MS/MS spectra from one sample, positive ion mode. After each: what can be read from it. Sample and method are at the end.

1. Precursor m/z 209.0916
94.0650   100% (C6H8N+ (*c1ccccc1N)), 192.0653   88% (C10H10NO3+ (loss of NH3)), 136.0756   39% (C8H10NO+ (*CC(=O)c1ccccc1N)), 146.0601   37% (C9H8NO+ (loss of CH5NO2)), 174.0553   22% (C10H8NO2+ (loss of H2O + NH3)), 150.0542   21% (C8H8NO2+ (loss of C2H5NO)), 163.0863   20% (C9H11N2O+ (loss of CH2O2)), 74.0237   15% (C2H4NO2+ (loss of C8H9NO)), 209.0955   12%, 120.0443   10% (C7H6NO+ (*C(=O)c1ccccc1N)), 203.9379   9%, 164.0704   7% (C9H10NO2+ (loss of CH3NO)), 181.0971   6%, 191.0686   5%, 147.8983   4%, 88.0390   4% (C3H6NO2+ (loss of C7H7NO))
C10H12N2O3, seen as [M+H]+. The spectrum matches Kynurenine, C(=O)(CC(N)C(=O)O)c1ccccc1N (MSI level 2). Belongs to Organooxygen compounds. Eluted at 7.1 min.

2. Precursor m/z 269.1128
269.1129   100% (C12H17N2O5+ (precursor)), 152.0705   67% (C8H10NO2+ (loss of C4H7NO3)), 251.1026   15% (C12H15N2O4+ (loss of H2O)), 180.0111   11%, 140.0705   8% (C7H10NO2+ (loss of C5H7NO3)), 169.0963   5% (C8H13N2O2+ (loss of C4H4O3)), 246.9647   2%, 151.0855   2%, 134.0594   2%
Ion C12H17N2O5+, likely [M+H]+ of C12H16N2O5; structure open. Likely class: Pyridines and derivatives. Confidence 0.95. Eluted at 7.2 min.
Possible structures for C12H16N2O5 [M+H]+ (probability): 28% Cc1cc(=O)c(O)c(CNC(=O)CCC(=O)O)n1C; 10% Cc1ncc(CO)c(CNC(=O)CCC(=O)O)c1O (in silico); 62% none of these

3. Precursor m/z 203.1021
203.1024   100% (C8H15N2O4+ (precursor)), 167.0813   91% (C8H11N2O2+ (loss of 2 H2O)), 142.0862   79% (C7H12NO2+ (loss of CH3NO2)), 185.0920   72% (C8H13N2O3+ (loss of H2O)), 98.0600   24% (C5H8NO+ (loss of C3H7NO3)), 116.0705   19% (C5H10NO2+ (loss of C3H5NO2)), 124.0754   9% (C7H10NO+ (loss of CH5NO3)), 182.0081   6%, 139.0993   6%, 153.1502   5%, 98.0532   4%
The ion is C8H15N2O4+. Confidence 0.96. Eluted at 7.2 min.

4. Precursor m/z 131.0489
103.0541   100% (C8H7+ (loss of CO)), 125.9609   13%, 107.9503   9%, 71.9293   6%, 131.0491   5% (C9H7O+ (precursor)), 89.9396   4%
The ion is C9H7O+. Confidence 1.00. Eluted at 7.2 min.

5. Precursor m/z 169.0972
169.0971   100% (C8H13N2O2+ (precursor)), 151.0865   38% (C8H11N2O+ (loss of H2O)), 133.0759   22% (C8H9N2+ (loss of 2 H2O)), 121.0841   9%, 139.0867   6% (C7H11N2O+ (loss of CH2O)), 123.0909   2% (C7H11N2+ (loss of CH2O2)), 125.0596   2% (C7H9O2+ (loss of CH4N2)), 123.0552   2% (C6H7N2O+ (loss of C2H6O)), 121.0761   1%, 120.0806   1%
Ion C8H13N2O2+, likely [M+H]+ of C8H12N2O2; structure open. Confidence 0.94. Eluted at 7.3 min.
Possible structures for C8H12N2O2 [M+H]+ (probability): 34% 2-[5-(2-hydroxyethyl)pyrazin-2-yl]ethanol, OCCc1cnc(CCO)cn1; 25% 2-[3-(2-hydroxyethyl)pyrazin-2-yl]ethanol, OCCc1nccnc1CCO; 41% none of these

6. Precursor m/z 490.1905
310.1278   100% (C15H20NO6+ (loss of C6H12O6)), 292.1171   28% (C15H18NO5+ (loss of C6H14O7)), 472.1802   18% (C21H30NO11+ (loss of H2O)), 166.0861   12% (C9H12NO2+), 244.0960   10% (C14H14NO3+), 264.1227   10% (C14H18NO4+), 178.0858   6% (C10H12NO2+), 91.0388   5% (C3H7O3+), 120.0807   4%
The ion is C21H32NO12+. Likely class: Carboxylic acids and derivatives. Confidence 1.00. Eluted at 7.3 min.

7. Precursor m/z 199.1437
74.0963   100% (C4H12N+ (loss of C6H7NO2)), 100.0756   30% (C5H10NO+ (loss of C5H9NO)), 171.0875   16%, 181.0971   6%, 167.9975   4%, 83.0856   4%, 72.0443   4%
The ion is C10H19N2O2+. Confidence 0.95. Eluted at 7.3 min.

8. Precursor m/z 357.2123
129.1021   100% (C6H13N2O+), 357.2125   86% (C16H29N4O5+ (precursor)), 240.1338   74% (C11H18N3O3+ (loss of C5H11NO2)), 244.1290   39% (C10H18N3O4+ (loss of C6H11NO)), 258.1446   26% (C11H20N3O4+ (loss of C5H9NO)), 222.1232   16% (C11H16N3O2+ (loss of C5H13NO3)), 84.0806   11% (C5H10N+), 147.0761   9% (C5H11N2O3+), 70.0650   8% (C4H8N+), 211.1439   7% (C11H19N2O2+ (loss of C5H10N2O3)), 183.1488   6% (C10H19N2O+ (loss of C6H10N2O4)), 72.0807   6% (C4H10N+), 223.1075   5% (C11H15N2O3+ (loss of C5H14N2O2)), 339.2025   5% (C16H27N4O4+ (loss of H2O)), 139.0864   4%, 118.0862   3%, 84.0442   3%
The ion is C16H29N4O5+. Confidence 0.97. Eluted at 7.5 min.
Possible structures (probability): 17% Glu-Lys-Val, CC(C)C(NC(=O)C(CCCCN)NC(=O)C(N)CCC(=O)O)C(=O)O as [M+H-H2O]+; 11% CC(C)C(NC(=O)C(CCCCN)NC(=O)C1CCC(=O)N1)C(=O)O as [M+H]+ (in silico); 72% none of these

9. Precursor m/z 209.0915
209.0919   100% (C10H13N2O3+ (precursor)), 70.0651   38% (C4H8N+ (loss of C6H5NO3)), 181.0968   34% (C9H13N2O2+ (loss of CO)), 84.0443   8% (C4H6NO+ (loss of C6H7NO2)), 203.9374   3%, 120.0807   3% (C8H10N+ (loss of C2H3NO3)), 167.0700   2% (C9H11O3+ (loss of CH2N2)), 185.9294   2%, 139.0756   2% (C8H11O2+ (loss of C2H2N2O)), 80.0584   1%
The ion is C10H13N2O3+. Likely class: Carboxylic acids and derivatives. Confidence 1.00. Eluted at 7.5 min.

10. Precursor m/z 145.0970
99.0439   100% (C5H7O2+ (loss of CH6N2)), 122.0191   65%, 145.0970   57% (C6H13N2O2+ (precursor)), 127.0388   42%, 127.0865   30% (C6H11N2O+ (loss of H2O)), 58.0654   27% (C3H8N+ (loss of C3H5NO2)), 121.9661   26%, 71.0491   26% (C4H7O+ (loss of C2H6N2O)), 101.0711   14% (C4H9N2O+ (loss of C2H4O)), 85.0282   14% (C4H5O2+ (loss of C2H8N2)), 87.0075   13%, 81.0335   12% (C5H5O+ (loss of CH8N2O)), 61.0399   8%, 69.0335   6% (C4H5O+ (loss of C2H8N2O)), 83.0126   6%, 116.9660   6%, 57.0337   5% (C3H5O+ (loss of C3H8N2O)), 84.9597   5%
The ion is C6H13N2O2+. Confidence 1.00. Eluted at 7.5 min.

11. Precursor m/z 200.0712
200.0716   100% (C7H15NNaO2S+ (precursor)), 136.0732   60% (C6H11NNaO+ (loss of CH4OS)), 181.0723   9%, 74.0964   9% (C4H12N+ (loss of C3H3NaO2S)), 154.0856   9%, 128.9502   7%, 182.0766   6%, 92.1121   4%, 86.9288   4%
Ion C7H15NNaO2S+, likely [M+Na]+ of C7H15NO2S; structure open. This ion alone may not settle the call. Confidence 0.91. Eluted at 7.6 min.

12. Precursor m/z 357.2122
86.0963   100% (C5H12N+), 242.1493   80% (C11H20N3O3+ (loss of C5H9NO2)), 131.1178   44% (C6H15N2O+), 225.1228   28% (C11H17N2O3+ (loss of C5H12N2O2)), 116.0702   11% (C5H10NO2+), 208.0967   8% (C11H14NO3+ (loss of C5H15N3O2)), 214.1545   5% (C10H20N3O2+ (loss of C6H9NO3)), 227.1035   4%
Ion C16H29N4O5+, likely [M+H]+ of C16H28N4O5; structure open. Confidence 0.91. Eluted at 7.9 min.
Possible structures for C16H28N4O5 [M+H]+ (probability): 28% Ile-Gln-Pro, CCC(C)C(N)C(=O)NC(CCC(N)=O)C(=O)N1CCCC1C(=O)O; 6% Leu-Gln-Pro, CC(C)CC(N)C(=O)NC(CCC(N)=O)C(=O)N1CCCC1C(=O)O; 66% none of these

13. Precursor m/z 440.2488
226.1185   100% (C10H16N3O3+), 440.2503   68% (C20H34N5O6+ (precursor)), 101.0708   58% (C4H9N2O+), 341.1803   44% (C15H25N4O5+ (loss of C5H9NO)), 227.1023   35% (C10H15N2O4+), 325.1861   29% (C15H25N4O4+ (loss of C5H9NO2)), 70.0650   28% (C4H8N+), 197.1281   23% (C10H17N2O2+), 169.1335   20% (C9H17N2O+), 307.1731   11%, 84.0441   9% (C4H6NO+), 244.1281   9% (C10H18N3O4+ (loss of C10H16N2O2)), 116.0707   6% (C5H10NO2+), 198.1237   6% (C9H16N3O2+), 115.0864   6% (C5H11N2O+), 69.8992   5%, 385.3805   5%, 106.0393   5% (C5H4N3+)
Ion C20H34N5O6+, likely [M+H]+ of C20H33N5O6; structure open. Likely class: Carboxylic acids and derivatives. Confidence 0.97. Eluted at 7.9 min.
Possible structures for C20H33N5O6 [M+H]+ (probability): 22% CC(C)C(N)C(=O)N1CCCC1C(=O)NC(CCC(N)=O)C(=O)N1CCCC1C(=O)O (in silico); 78% none of these

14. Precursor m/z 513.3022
513.3027   100% (C23H41N6O7+ (precursor)), 197.1281   57% (C10H17N2O2+), 218.1133   49% (C8H16N3O4+), 414.2340   40% (C18H32N5O6+ (loss of C5H9NO)), 169.1334   34% (C9H17N2O+), 72.0807   32% (C4H10N+), 325.1863   28% (C15H25N4O4+ (loss of C8H16N2O3)), 201.0867   26% (C8H13N2O4+), 200.1021   25% (C8H14N3O3+), 70.0650   23% (C4H8N+), 424.2545   17% (C20H34N5O5+ (loss of C3H7NO2)), 296.1963   15% (C15H26N3O3+), 228.1337   14% (C10H18N3O3+), 317.1817   9% (C13H25N4O5+ (loss of C10H16N2O2)), 397.2070   7% (C18H29N4O6+ (loss of C5H12N2O)), 101.0710   6% (C4H9N2O+), 57.0331   5% (C3H5O+), 442.2693   4%
Ion C23H41N6O7+, likely [M+H]+ of C23H40N6O7; structure open. Likely class: Polypeptides. Confidence 0.96. Eluted at 8.0 min.
Possible structures for C23H40N6O7 [M+H]+ (probability): 21% CC(NC(=O)C(CCC(N)=O)NC(=O)C(NC(=O)C1CCCN1C(=O)C(N)C(C)C)C(C)C)C(=O)O (in silico); 79% none of these

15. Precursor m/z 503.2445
243.1089   100% (C9H15N4O4+), 132.0766   67% (C4H10N3O2+), 226.0812   50% (C9H12N3O4+), 372.1495   43%, 87.0552   29% (C3H7N2O+), 209.0550   17% (C9H9N2O4+), 243.1335   15% (C11H19N2O4+), 132.1019   14% (C6H14NO2+), 338.0971   12%, 337.1153   11% (C16H19NO7+•), 468.2042   10%, 469.1898   10%, 310.1007   9%, 355.1245   9% (C14H19N4O7+ (loss of C6H16N2O2)), 215.1139   7% (C8H15N4O3+), 115.0501   7% (C4H7N2O2+), 296.0881   6% (C12H14N3O6+), 405.1764   6% (C19H25N4O6+ (loss of CH10N2O3))
Ion C20H35N6O9+, likely [M+H]+ of C20H34N6O9; structure open. Likely class: Polypeptides. Confidence 0.96. Eluted at 8.1 min.
Possible structures for C20H34N6O9 [M+H]+ (probability): 8% CC(C)CC(NC(=O)C(CCC(=O)O)NC(=O)C(CCC(N)=O)NC(=O)C(N)CC(N)=O)C(=O)O (in silico); 3% CCC(C)C(NC(=O)C(CCC(=O)O)NC(=O)C(CCC(N)=O)NC(=O)C(N)CC(N)=O)C(=O)O (in silico); 89% none of these

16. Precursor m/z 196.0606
121.0282   100% (C7H5O2+ (loss of C2H5NO2)), 155.0901   13%, 126.0921   6%, 131.9740   5%, 113.9639   5%, 142.0385   3%
The ion is C9H10NO4+. Confidence 1.00. Eluted at 8.3 min.

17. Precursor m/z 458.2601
229.1542   100% (C11H21N2O3+), 230.1127   20% (C9H16N3O4+), 119.0814   18% (C4H11N2O2+), 70.0651   17% (C4H8N+), 74.0599   12% (C3H8NO+), 195.0762   7% (C9H11N2O3+)
The ion is C20H36N5O7+. Confidence 0.99. Eluted at 8.4 min.

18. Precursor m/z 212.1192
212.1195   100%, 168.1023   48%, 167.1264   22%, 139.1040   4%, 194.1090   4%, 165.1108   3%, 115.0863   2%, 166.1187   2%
No confident match or formula. Eluted at 8.7 min.

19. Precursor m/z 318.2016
86.0963   100% (C5H12N+), 205.1180   67% (C8H17N2O4+ (loss of C6H11NO)), 201.1231   43% (C9H17N2O3+ (loss of C5H11NO2)), 173.1283   29% (C8H17N2O2+ (loss of C6H11NO3)), 118.0861   10% (C5H12NO2+), 159.1128   5% (C7H15N2O2+ (loss of C7H13NO3)), 72.0807   5% (C4H10N+), 60.0447   5% (C2H6NO+), 69.0699   4%, 318.2020   3% (C14H28N3O5+ (precursor))
Ion C14H28N3O5+, likely [M+H]+ of C14H27N3O5; structure open. Likely class: Polypeptides. Confidence 1.00. Eluted at 8.7 min.
Possible structures for C14H27N3O5 [M+H]+ (probability): 44% Ile-Ser-Val, CCC(C)C(N)C(=O)NC(CO)C(=O)NC(C(=O)O)C(C)C; 56% none of these

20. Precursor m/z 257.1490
111.0803   100% (C7H11O+ (loss of C5H10N2O3)), 130.0498   69% (C5H8NO3+ (loss of C7H13NO)), 147.0763   62% (C5H11N2O3+ (loss of C7H10O)), 129.0656   44% (C5H9N2O2+ (loss of C7H12O2)), 83.0854   23% (C6H11+ (loss of C6H10N2O4)), 84.0445   21% (C4H6NO+ (loss of C8H15NO3)), 128.1071   18% (C7H14NO+ (loss of C5H7NO3)), 101.0709   18% (C4H9N2O+ (loss of C8H12O3)), 257.1488   11% (C12H21N2O4+ (precursor)), 240.1218   6% (C12H18NO4+ (loss of NH3)), 83.0602   5% (C4H7N2+ (loss of C8H14O4)), 86.0958   4% (C5H12N+ (loss of C7H9NO4)), 192.8627   4%, 219.9345   4%, 55.0546   4%, 252.1470   4%, 154.0768   4%
Ion C12H21N2O4+, likely [M+H]+ of C12H20N2O4; structure open. Likely class: Carboxylic acids and derivatives. Confidence 0.74. Eluted at 8.8 min.
Possible structures for C12H20N2O4 [M+H]+ (probability): 17% N(2)-[(2E)-3-methylhex-2-enoyl]-glutamine, CCCC(C)=CC(=O)NC(CCC(N)=O)C(=O)O; 6% 5-amino-2-(hept-2-enoylamino)-5-oxopentanoic acid, CCCCC=CC(=O)NC(CCC(N)=O)C(=O)O (in silico); 77% none of these

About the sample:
Organism: Homo sapiens
Method: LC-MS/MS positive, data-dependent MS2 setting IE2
Material: breast milk
Data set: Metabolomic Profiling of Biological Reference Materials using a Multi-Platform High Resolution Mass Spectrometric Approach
